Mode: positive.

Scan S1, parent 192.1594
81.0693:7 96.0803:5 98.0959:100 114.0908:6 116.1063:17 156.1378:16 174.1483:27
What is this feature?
[M+H]+ of C9H21NO3. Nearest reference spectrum Triisopropanolamine, CC(O)CN(CC(C)O)CC(C)O; the fit is partial, so an isomer is as likely. Retention time: 110 s.
Assigned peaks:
174.1483 = C9H20NO2+
156.1378 = C9H18NO+
116.1063 = C6H14NO+
114.0908 = C6H12NO+
98.0959 = C6H12N+
96.0803 = C6H10N+
81.0693 = C6H9+

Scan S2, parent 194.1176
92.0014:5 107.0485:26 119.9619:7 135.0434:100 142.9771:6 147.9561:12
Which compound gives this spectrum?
The ion is C11H16NO2+. Retention time: 49 s.
Assigned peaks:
135.0434 = C8H7O2+
107.0485 = C7H7O+

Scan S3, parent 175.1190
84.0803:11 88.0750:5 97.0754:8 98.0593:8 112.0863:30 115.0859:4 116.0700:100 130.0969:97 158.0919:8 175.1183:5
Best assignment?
Best structure, with high confidence: Arginine, NC(N)=NCCCC(N)C(=O)O (C6H14N4O2, [M+H]+). Class: Carboxylic acids and derivatives. Retention time: 91 s.
Assigned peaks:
175.1183 = precursor
158.0919 = C6H12N3O2+
130.0969 = C5H12N3O+
116.0700 = C5H10NO2+
115.0859 = C5H11N2O+
112.0863 = C5H10N3+
98.0593 = C5H8NO+
97.0754 = C5H9N2+
88.0750 = C4H10NO+
84.0803 = C5H10N+
Ranked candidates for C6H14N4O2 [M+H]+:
Arginine, NC(N)=NCCCC(N)C(=O)O, p=0.91
other, p=0.09

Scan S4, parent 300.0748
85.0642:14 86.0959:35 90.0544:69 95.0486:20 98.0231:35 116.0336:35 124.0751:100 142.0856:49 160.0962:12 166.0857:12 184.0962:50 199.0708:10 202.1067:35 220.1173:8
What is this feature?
Ion C9H18NO8S+, likely [M+H]+ of C9H17NO8S; structure open. Class: Carboxylic acids and derivatives. Retention time: 111 s.
Assigned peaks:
220.1173 = C9H18NO5+
202.1067 = C9H16NO4+
160.0962 = C7H14NO3+
142.0856 = C7H12NO2+
124.0751 = C7H10NO+
116.0336 = C4H6NO3+
98.0231 = C4H4NO2+
95.0486 = C6H7O+
90.0544 = C3H8NO2+
86.0959 = C5H12N+
85.0642 = C5H9O+
Ranked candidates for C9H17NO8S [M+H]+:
CC(C)(COS(=O)(=O)O)C(O)C(=O)NCCC(=O)O (in silico), p=0.14
CC(C)(CO)C(OS(=O)(=O)O)C(=O)NCCC(=O)O (in silico), p=0.04
CC(C)(CO)C(O)C(=O)NCCC(=O)OS(=O)(=O)O, p=0.03
other, p=0.79

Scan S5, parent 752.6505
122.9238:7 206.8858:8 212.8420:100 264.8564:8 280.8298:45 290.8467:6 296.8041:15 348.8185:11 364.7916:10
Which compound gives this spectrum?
Not annotated. Retention time: 97 s.

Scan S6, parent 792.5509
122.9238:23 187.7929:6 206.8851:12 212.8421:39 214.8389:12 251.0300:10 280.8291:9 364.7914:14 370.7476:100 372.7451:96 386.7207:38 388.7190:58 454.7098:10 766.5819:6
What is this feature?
Unassigned. Retention time: 96 s.

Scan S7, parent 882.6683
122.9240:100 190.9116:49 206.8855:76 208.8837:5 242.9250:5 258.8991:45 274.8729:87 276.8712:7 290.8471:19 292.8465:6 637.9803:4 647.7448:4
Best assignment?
Not annotated. Retention time: 94 s.

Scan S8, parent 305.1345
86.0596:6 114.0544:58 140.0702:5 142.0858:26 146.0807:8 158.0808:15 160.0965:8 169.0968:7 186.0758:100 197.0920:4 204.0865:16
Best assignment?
Deoxymugineic acid (DMA), C12H20N2O7, [M+H]+, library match (level 2). SMILES O=C(O)C(O)CCNC(CCN1CCC1C(=O)O)C(=O)O. Compound class: Organic acids and derivatives / Carboxylic acids and derivatives. Retention time: 103 s.
Assigned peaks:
204.0865 = C8H14NO5+
197.0920 = C9H13N2O3+
186.0758 = C8H12NO4+
169.0968 = C8H13N2O2+
160.0965 = C7H14NO3+
158.0808 = C7H12NO3+
146.0807 = C6H12NO3+
142.0858 = C7H12NO2+
140.0702 = C7H10NO2+
114.0544 = C5H8NO2+
86.0596 = C4H8NO+

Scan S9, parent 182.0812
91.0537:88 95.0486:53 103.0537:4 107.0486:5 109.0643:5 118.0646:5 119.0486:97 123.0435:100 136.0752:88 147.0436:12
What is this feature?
[M+H]+ of Tyrosine (C9H11NO3); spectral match. NC(Cc1ccc(O)cc1)C(=O)O. Class: Organic acids and derivatives / Carboxylic acids and derivatives. Retention time: 111 s.
Assigned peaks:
147.0436 = C9H7O2+
136.0752 = C8H10NO+ tyrosine immonium
123.0435 = C7H7O2+
119.0486 = C8H7O+
118.0646 = C8H8N+
103.0537 = C8H7+
95.0486 = C6H7O+
91.0537 = C7H7+ benzyl/tropylium

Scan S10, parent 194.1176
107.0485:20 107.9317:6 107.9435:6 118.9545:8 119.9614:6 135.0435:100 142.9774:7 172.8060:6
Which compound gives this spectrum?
The ion is C11H16NO2+. Retention time: 71 s.
Assigned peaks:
135.0435 = C8H7O2+
107.0485 = C7H7O+

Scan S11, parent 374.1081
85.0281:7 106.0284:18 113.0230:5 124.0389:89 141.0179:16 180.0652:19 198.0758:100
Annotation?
Ion C15H20NO10+, likely [M+H]+ of C15H19NO10; structure open. Class: Organooxygen compounds. Retention time: 111 s.
Assigned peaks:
198.0758 = C9H12NO4+
180.0652 = C9H10NO3+
141.0179 = C6H5O4+
124.0389 = C6H6NO2+
113.0230 = C5H5O3+
106.0284 = C6H4NO+
85.0281 = C4H5O2+
Ranked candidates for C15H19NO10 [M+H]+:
O=C(OCC(O)COC1OC(C(=O)O)C(O)C(O)C1O)c1cccnc1 (in silico), p=0.15
O=C(OCC(CO)OC1OC(C(=O)O)C(O)C(O)C1O)c1cccnc1 (in silico), p=0.06
other, p=0.79

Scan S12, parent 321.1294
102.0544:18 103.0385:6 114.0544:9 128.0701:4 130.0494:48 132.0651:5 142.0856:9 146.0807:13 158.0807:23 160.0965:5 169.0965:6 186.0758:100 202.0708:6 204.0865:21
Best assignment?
Ion C12H21N2O8+, likely [M+H]+ of C12H20N2O8; structure open. Class: Carboxylic acids and derivatives. Retention time: 103 s.
Assigned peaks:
204.0865 = C8H14NO5+
202.0708 = C8H12NO5+
186.0758 = C8H12NO4+
169.0965 = C8H13N2O2+
160.0965 = C7H14NO3+
158.0807 = C7H12NO3+
146.0807 = C6H12NO3+
142.0856 = C7H12NO2+
132.0651 = C5H10NO3+
130.0494 = C5H8NO3+
128.0701 = C6H10NO2+
114.0544 = C5H8NO2+
103.0385 = C4H7O3+
102.0544 = C4H8NO2+
Ranked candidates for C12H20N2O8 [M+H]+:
3-epi-3-hydroxy-2'-deoxymugineic acid, O=C(O)C(O)CCNC(CCN1CC(O)C1C(=O)O)C(=O)O, p=0.15
other, p=0.85

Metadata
Source: Sorghum bicolor
Instrument: Orbitrap Fusion
Study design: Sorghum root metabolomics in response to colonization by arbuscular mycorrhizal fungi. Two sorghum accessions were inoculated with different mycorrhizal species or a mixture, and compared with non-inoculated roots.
Preparation in this study: Roots ground under dry ice, methanol-chloroform-water extraction, polar phase concentrated 5x; Acquity HSS T3 UPLC, water/acetonitrile with formic acid, Orbitrap Fusion, positive ESI, data-dependent HCD MS2.
Strain: accession PI56
Material: root
Method: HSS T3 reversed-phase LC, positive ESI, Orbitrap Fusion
Project: Sorghum Root Metabolomics
Keywords: Sorghum, root, plant
MassIVE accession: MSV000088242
